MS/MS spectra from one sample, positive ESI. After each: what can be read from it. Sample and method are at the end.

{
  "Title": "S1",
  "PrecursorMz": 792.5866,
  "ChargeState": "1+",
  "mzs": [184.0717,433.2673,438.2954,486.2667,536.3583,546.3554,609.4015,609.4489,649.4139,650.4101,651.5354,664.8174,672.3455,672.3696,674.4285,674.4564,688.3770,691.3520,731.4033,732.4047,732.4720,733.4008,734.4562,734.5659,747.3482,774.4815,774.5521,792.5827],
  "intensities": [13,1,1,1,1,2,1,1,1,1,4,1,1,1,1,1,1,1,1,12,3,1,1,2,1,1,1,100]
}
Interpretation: Level 3: PC O-38:6 | C46H82NO7P | [M+H]+. Observed at 130 s.
Annotated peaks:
- 792.5827 precursor
- 546.3554 C28H53NO7P+
- 438.2954 C21H45NO6P+

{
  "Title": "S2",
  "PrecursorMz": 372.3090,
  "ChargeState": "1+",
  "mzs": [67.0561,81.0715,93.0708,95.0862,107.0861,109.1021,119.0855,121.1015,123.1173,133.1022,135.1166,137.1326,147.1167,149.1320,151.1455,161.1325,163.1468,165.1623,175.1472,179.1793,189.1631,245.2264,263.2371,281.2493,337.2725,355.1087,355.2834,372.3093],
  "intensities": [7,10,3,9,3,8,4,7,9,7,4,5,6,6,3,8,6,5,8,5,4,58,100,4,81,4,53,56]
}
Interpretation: Composition C21H42NO4+; not identified further. Class: Fatty Acyls. Estimated probability 1.00. Observed at 137 s.
Annotated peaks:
- 372.3093 precursor
- 355.2834 C21H39O4+ (loss of NH3)
- 337.2725 C21H37O3+ (loss of H2O + NH3)
- 263.2371 C18H31O+
- 245.2264 C18H29+
- 189.1631 C14H21+
- 179.1793 C13H23+
- 175.1472 C13H19+
- 161.1325 C12H17+
- 149.1320 C11H17+
- 147.1167 C11H15+
- 137.1326 C10H17+
- 135.1166 C10H15+
- 123.1173 C9H15+
- 121.1015 C9H13+
- 119.0855 C9H11+
- 109.1021 C8H13+
- 95.0862 C7H11+

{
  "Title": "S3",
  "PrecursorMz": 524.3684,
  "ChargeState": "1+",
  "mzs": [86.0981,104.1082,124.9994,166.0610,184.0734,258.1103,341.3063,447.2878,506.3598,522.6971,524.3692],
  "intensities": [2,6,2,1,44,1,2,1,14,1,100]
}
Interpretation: [M+H]+ of LPC 18:0, C26H54NO7P (rule-based lipid annotation). Observed at 137 s.
Annotated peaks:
- 524.3692 precursor
- 506.3598 C26H53NO6P+ (loss of H2O)
- 341.3063 C21H41O3+
- 184.0734 C5H15NO4P+
- 124.9994 C2H6O4P+

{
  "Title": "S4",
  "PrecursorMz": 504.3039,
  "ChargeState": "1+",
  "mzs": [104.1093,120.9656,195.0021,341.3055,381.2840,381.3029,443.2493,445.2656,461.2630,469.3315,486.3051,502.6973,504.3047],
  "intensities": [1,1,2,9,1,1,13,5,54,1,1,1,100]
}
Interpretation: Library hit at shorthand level: LPE 18:0 | C23H48NO7P | [M+Na]+. Compound class: lysophosphatidylethanolamine. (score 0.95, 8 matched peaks). Observed at 144 s.
Annotated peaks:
- 504.3047 precursor
- 461.2630 C21H43NaO7P+ (loss of C2H5N)
- 341.3055 C21H41O3+
- 195.0021 C3H9NaO6P+

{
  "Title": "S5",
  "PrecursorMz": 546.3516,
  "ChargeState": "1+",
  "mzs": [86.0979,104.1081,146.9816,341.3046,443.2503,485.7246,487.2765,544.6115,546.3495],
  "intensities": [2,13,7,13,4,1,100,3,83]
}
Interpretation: [M+Na]+ of LPC 18:0, C26H54NO7P; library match, given at the level the spectrum supports. Branching and the place of the chain on the backbone are not determined. Class: lysophosphatidylcholine. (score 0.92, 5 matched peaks). Observed at 144 s.
Annotated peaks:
- 546.3495 precursor
- 487.2765 C23H45NaO7P+ (loss of C3H9N)
- 341.3046 C21H41O3+
- 146.9816 C2H5NaO4P+

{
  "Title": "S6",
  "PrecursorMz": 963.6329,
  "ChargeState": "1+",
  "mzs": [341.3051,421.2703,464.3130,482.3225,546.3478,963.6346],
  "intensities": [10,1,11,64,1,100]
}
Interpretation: Composition C46H97N2O14P2+; not identified further. Class: Glycerophospholipids. Estimated probability 0.95. Observed at 150 s.
Annotated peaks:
- 963.6346 precursor
- 341.3051 C21H41O3+

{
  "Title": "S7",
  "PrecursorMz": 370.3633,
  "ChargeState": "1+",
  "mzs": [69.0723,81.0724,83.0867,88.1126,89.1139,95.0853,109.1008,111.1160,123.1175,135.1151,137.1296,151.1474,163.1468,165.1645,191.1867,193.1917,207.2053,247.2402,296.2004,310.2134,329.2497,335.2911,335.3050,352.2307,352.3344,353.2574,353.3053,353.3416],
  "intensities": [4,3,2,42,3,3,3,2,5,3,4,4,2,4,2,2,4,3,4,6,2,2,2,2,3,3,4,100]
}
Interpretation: Composition C23H48NO2+; not identified further. Estimated probability 0.99. Observed at 157 s.
Annotated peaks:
- 353.3416 C23H45O2+ (loss of NH3)
- 165.1645 C12H21+
- 151.1474 C11H19+
- 123.1175 C9H15+

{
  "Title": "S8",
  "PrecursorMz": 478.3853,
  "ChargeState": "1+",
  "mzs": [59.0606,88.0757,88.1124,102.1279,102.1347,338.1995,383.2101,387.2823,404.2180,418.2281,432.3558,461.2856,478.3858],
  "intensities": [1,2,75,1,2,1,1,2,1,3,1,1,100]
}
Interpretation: Composition C29H52NO4+; not identified further. Estimated probability 0.97. Observed at 165 s.
Annotated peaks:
- 478.3858 precursor
- 88.1124 C5H14N+

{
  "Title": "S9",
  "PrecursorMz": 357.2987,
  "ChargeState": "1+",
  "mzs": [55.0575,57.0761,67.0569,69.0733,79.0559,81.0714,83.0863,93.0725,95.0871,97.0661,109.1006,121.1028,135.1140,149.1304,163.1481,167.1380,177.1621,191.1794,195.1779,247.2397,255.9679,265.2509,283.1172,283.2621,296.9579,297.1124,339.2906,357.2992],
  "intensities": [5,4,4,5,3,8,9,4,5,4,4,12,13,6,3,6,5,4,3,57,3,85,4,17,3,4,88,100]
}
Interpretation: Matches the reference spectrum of MG 18:1: C21H40O4, ion [M+H]+. Compound class: monoacylglycerol. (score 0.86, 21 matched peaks). Observed at 170 s.
Annotated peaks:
- 357.2992 precursor
- 339.2906 C21H39O3+ (loss of H2O)
- 283.2621 C18H35O2+ (loss of C3H6O2)
- 265.2509 C18H33O+ (loss of C3H8O3)
- 191.1794 C14H23+
- 163.1481 C12H19+
- 109.1006 C8H13+
- 83.0863 C6H11+

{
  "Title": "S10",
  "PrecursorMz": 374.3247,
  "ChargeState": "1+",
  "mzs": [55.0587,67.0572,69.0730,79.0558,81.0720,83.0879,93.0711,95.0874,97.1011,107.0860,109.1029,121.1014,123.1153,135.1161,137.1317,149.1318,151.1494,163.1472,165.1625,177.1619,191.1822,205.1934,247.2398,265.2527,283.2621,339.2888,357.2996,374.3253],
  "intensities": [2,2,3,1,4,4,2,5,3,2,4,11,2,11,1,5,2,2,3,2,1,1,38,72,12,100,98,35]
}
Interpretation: Lipid MG 18:1 (C21H40O4, [M+NH4]+); chains and positions are not fixed. Estimated probability 0.91. Observed at 172 s.
Annotated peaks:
- 374.3253 precursor
- 357.2996 C21H41O4+ (loss of NH3)
- 339.2888 C21H39O3+ (loss of H2O + NH3)
- 283.2621 C18H35O2+ (loss of C3H9NO2)
- 265.2527 C18H33O+
- 149.1318 C11H17+
- 135.1161 C10H15+
- 121.1014 C9H13+

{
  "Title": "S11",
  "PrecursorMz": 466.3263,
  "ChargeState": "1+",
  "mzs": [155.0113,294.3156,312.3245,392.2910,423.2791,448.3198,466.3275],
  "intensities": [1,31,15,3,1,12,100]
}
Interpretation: Ion C23H49NO6P+, likely [M+H]+ of C23H48NO6P; structure open. Class: Glycerophospholipids. Estimated probability 0.98. Observed at 172 s.
Annotated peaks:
- 466.3275 precursor
- 448.3198 C23H47NO5P+ (loss of H2O)
- 392.2910 C20H43NO4P+ (loss of C3H6O2)
- 312.3245 C20H42NO+
- 294.3156 C20H40N+

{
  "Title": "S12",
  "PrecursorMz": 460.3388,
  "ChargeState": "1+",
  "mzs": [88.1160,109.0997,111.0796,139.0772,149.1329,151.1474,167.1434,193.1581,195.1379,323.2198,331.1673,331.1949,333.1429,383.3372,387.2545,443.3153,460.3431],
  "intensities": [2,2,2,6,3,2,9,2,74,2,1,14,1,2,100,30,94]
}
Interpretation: Composition C28H46NO4+; not identified further. Estimated probability 0.99. Observed at 177 s.
Annotated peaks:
- 460.3431 precursor
- 443.3153 C28H43O4+ (loss of NH3)
- 387.2545 C24H35O4+ (loss of C4H11N)
- 195.1379 C12H19O2+
- 167.1434 C11H19O+

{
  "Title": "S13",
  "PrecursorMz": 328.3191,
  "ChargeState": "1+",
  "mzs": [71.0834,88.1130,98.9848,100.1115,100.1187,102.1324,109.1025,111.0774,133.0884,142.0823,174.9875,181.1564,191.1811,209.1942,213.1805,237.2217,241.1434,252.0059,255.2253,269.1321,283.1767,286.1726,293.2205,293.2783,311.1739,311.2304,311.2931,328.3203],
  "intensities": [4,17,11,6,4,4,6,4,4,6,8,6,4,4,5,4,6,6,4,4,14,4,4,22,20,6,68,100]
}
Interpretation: Composition C20H42NO2+; not identified further. Estimated probability 0.98. Observed at 201 s.
Annotated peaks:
- 328.3203 precursor
- 311.2931 C20H39O2+ (loss of NH3)
- 100.1115 C6H14N+
- 88.1130 C5H14N+

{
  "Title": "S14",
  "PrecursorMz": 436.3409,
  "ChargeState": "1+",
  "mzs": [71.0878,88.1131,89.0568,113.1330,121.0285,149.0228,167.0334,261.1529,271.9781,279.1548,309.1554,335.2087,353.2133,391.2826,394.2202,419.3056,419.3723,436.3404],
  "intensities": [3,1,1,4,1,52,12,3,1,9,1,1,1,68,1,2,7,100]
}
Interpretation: Ion C26H46NO4+, likely [M+NH4]+ of C26H42O4; structure open. Class: Benzene and substituted derivatives. Estimated probability 0.94. Observed at 221 s.
Annotated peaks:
- 436.3404 precursor
- 391.2826 C24H39O4+ (loss of C2H7N)
- 167.0334 C8H7O4+
- 149.0228 C8H5O3+
- 113.1330 C8H17+

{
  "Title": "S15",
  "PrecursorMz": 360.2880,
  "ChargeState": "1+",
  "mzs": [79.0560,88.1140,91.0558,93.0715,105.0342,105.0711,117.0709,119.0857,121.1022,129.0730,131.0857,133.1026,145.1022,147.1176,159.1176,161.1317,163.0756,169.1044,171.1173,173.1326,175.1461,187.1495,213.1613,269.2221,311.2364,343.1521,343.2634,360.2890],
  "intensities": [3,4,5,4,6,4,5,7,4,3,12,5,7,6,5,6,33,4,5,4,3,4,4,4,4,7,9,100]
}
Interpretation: Composition C23H38NO2+; not identified further. Estimated probability 0.97. Observed at 223 s.
Annotated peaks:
- 360.2890 precursor
- 343.2634 C23H35O2+ (loss of NH3)
- 311.2364 C22H31O+ (loss of CH7NO)
- 173.1326 C13H17+
- 171.1173 C13H15+
- 163.0756 C10H11O2+
- 161.1317 C12H17+
- 159.1176 C12H15+
- 147.1176 C11H15+
- 131.0857 C10H11+
- 121.1022 C9H13+
- 119.0857 C9H11+
- 105.0342 C7H5O+

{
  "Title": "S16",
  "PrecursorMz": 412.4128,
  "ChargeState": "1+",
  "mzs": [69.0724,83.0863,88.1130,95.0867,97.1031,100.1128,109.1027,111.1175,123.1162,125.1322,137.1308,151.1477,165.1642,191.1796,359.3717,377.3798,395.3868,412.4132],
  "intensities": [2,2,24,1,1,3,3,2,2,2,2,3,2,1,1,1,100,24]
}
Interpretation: Composition C26H54NO2+; not identified further. Class: Fatty Acyls. Estimated probability 1.00. Observed at 224 s.
Annotated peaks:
- 412.4132 precursor
- 395.3868 C26H51O2+ (loss of NH3)

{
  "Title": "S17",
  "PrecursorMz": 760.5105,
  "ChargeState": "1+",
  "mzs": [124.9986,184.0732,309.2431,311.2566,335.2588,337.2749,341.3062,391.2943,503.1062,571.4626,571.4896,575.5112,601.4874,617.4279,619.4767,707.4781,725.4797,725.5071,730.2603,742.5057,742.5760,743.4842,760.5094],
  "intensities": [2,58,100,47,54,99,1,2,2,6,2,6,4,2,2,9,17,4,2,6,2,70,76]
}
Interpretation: Composition C40H75NO10P+; not identified further. Class: Glycerophospholipids. Estimated probability 0.96. Observed at 240 s.
Annotated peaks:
- 760.5094 precursor
- 743.4842 C40H72O10P+ (loss of NH3)
- 742.5057 C40H73NO9P+ (loss of H2O)
- 725.4797 C40H70O9P+ (loss of H2O + NH3)
- 337.2749 C21H37O3+
- 335.2588 C21H35O3+
- 311.2566 C19H35O3+
- 309.2431 C19H33O3+
- 184.0732 C5H15NO4P+

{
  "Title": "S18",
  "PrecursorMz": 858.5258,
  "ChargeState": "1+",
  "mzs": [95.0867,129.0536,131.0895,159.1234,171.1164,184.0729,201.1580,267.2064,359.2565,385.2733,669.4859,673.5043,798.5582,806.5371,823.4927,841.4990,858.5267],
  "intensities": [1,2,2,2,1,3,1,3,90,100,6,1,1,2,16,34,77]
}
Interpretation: Best ion formula, uncertain: C48H77NO10P+. Observed at 240 s.
Annotated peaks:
- 858.5267 precursor
- 841.4990 C48H74O10P+ (loss of NH3)
- 823.4927 C48H72O9P+ (loss of H2O + NH3)
- 359.2565 C23H35O3+

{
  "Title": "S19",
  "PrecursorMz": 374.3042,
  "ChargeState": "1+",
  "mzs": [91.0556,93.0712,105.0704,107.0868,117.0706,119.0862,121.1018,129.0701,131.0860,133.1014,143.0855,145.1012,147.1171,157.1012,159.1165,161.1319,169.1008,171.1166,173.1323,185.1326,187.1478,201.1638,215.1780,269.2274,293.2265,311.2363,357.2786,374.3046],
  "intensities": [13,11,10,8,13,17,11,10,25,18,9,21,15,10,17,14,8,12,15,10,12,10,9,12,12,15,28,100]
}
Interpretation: Best ion formula, uncertain: C24H40NO2+. Estimated probability 0.69. Observed at 255 s.
Annotated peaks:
- 374.3046 precursor
- 357.2786 C24H37O2+ (loss of NH3)
- 311.2363 C22H31O+ (loss of C2H9NO)
- 293.2265 C22H29+ (loss of C2H11NO2)
- 269.2274 C20H29+
- 201.1638 C15H21+
- 187.1478 C14H19+
- 185.1326 C14H17+
- 173.1323 C13H17+
- 171.1166 C13H15+
- 169.1008 C13H13+
- 161.1319 C12H17+
- 159.1165 C12H15+
- 157.1012 C12H13+
- 147.1171 C11H15+
- 145.1012 C11H13+
- 143.0855 C11H11+
- 133.1014 C10H13+
- 131.0860 C10H11+
- 129.0701 C10H9+
- 121.1018 C9H13+
- 119.0862 C9H11+
- 117.0706 C9H9+
- 105.0704 C8H9+

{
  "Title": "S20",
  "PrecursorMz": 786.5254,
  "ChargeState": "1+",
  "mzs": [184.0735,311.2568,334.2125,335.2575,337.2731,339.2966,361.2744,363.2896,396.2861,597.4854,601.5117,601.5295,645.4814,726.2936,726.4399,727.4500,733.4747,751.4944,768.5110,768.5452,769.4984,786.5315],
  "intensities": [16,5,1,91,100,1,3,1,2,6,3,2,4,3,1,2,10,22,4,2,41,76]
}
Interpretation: Best ion formula, uncertain: C42H77NO10P+. Observed at 256 s.
Annotated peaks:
- 786.5315 precursor
- 769.4984 C42H74O10P+ (loss of NH3)
- 751.4944 C42H72O9P+ (loss of H2O + NH3)
- 337.2731 C21H37O3+
- 335.2575 C21H35O3+
- 311.2568 C19H35O3+
- 184.0735 C5H15NO4P+

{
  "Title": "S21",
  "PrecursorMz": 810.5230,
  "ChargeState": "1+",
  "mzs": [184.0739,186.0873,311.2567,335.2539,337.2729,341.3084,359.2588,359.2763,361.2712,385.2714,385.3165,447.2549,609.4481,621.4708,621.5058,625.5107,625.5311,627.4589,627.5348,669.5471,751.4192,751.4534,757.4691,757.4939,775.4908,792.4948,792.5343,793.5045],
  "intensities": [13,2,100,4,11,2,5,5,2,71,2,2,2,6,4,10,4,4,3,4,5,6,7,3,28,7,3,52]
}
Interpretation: Ion C44H77NO10P+, likely [M+NH4]+ of C44H73O10P; structure open. Class: Glycerophospholipids. Estimated probability 0.94. Observed at 262 s.
Annotated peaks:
- 793.5045 C44H74O10P+ (loss of NH3)
- 775.4908 C44H72O9P+ (loss of H2O + NH3)
- 751.4534 C41H68O10P+ (loss of C3H9N)
- 621.4708 C37H65O7+
- 359.2588 C23H35O3+
- 337.2729 C21H37O3+
- 311.2567 C19H35O3+
- 184.0739 C5H15NO4P+

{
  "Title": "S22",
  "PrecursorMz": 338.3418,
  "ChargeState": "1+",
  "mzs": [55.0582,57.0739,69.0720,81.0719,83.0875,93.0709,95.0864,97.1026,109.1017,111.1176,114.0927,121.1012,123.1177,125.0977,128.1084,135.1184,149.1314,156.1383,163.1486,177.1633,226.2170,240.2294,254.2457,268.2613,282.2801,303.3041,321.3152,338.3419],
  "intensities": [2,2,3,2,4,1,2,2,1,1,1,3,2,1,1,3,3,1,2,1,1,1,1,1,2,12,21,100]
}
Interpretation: Composition C22H44NO+; not identified further. Class: Fatty Acyls. Estimated probability 1.00. Observed at 265 s.
Annotated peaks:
- 338.3419 precursor
- 321.3152 C22H41O+ (loss of NH3)
- 303.3041 C22H39+ (loss of H2O + NH3)
- 282.2801 C18H36NO+ (loss of C4H8)
- 226.2170 C14H28NO+
- 177.1633 C13H21+
- 163.1486 C12H19+
- 156.1383 C9H18NO+
- 123.1177 C9H15+
- 121.1012 C9H13+
- 111.1176 C8H15+
- 109.1017 C8H13+
- 95.0864 C7H11+
- 93.0709 C7H9+

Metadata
Source: Mus musculus
Health: diabetic
Genotype: db/db
Enos background: +/+
Material: kidney
Dataset: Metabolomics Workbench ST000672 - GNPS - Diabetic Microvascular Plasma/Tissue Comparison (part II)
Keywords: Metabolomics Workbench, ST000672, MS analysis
